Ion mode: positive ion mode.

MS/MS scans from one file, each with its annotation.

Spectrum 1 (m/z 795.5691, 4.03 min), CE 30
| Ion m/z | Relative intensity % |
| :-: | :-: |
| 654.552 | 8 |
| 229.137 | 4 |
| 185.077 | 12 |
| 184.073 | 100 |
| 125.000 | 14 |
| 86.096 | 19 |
No annotation.

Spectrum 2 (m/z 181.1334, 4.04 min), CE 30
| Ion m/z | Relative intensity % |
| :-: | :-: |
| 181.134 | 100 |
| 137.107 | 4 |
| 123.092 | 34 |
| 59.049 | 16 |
Likely formula C10H16N2O ([M+H]+, ion C10H17N2O+). Estimated probability 0.95.
Candidates, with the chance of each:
  1-(2-methoxyethyl)-N,N-dimethylpyridin-1-ium-4-amine, COCC[n+]1ccc(N(C)C)cc1 as [M]+, p=14%
  2-(5-Isopropyl-pyrazin-2-yl)-propan-2-ol, CC(C)c1cnc(C(C)(C)O)cn1 as [M+H]+, p=6%
  something else, p=80%
Peak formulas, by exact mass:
  m/z 181.134 C10H17N2O+ (precursor)
  m/z 137.107 C8H13N2+ loss of C2H4O
  m/z 123.092 C7H11N2+ loss of C3H6O
  m/z 59.049 C3H7O+

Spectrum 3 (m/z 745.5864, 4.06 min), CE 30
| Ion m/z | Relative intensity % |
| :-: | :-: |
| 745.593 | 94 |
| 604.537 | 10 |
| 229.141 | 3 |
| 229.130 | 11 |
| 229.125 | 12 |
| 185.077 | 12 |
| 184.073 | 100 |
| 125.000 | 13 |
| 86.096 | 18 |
Unknown.

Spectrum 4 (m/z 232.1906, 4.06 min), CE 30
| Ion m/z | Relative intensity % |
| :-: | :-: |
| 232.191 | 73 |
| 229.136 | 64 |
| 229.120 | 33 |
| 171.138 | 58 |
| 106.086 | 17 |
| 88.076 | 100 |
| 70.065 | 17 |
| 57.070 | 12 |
Likely formula C12H25NO3 ([M+H]+, ion C12H26NO3+). Likely class: Fatty Acyls. Estimated probability 0.94.
Candidates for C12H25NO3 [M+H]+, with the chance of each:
  N,N-bis(2-hydroxyethyl)octanamide, CCCCCCCC(=O)N(CCO)CCO, p=41%
  2-(2-hydroxyethylamino)ethyl octanoate, CCCCCCCC(=O)OCCNCCO, p=20%
  something else, p=39%
Peak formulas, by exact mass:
  m/z 232.191 C12H26NO3+ (precursor)
  m/z 171.138 C10H19O2+ loss of C2H7NO
  m/z 106.086 C4H12NO2+
  m/z 88.076 C4H10NO+
  m/z 70.065 C4H8N+
  m/z 57.070 C4H9+

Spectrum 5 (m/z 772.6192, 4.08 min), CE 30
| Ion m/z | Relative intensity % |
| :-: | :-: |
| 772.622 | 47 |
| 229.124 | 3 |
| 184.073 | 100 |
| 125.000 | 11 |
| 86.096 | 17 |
Lipid: PC O-36:2 (C44H86NO7P, [M+H]+). Sum composition; the individual chains are not resolved.
Peak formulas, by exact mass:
  m/z 772.622 C44H87NO7P+ (precursor)
  m/z 184.073 C5H15NO4P+
  m/z 125.000 C2H6O4P+
  m/z 86.096 C5H12N+
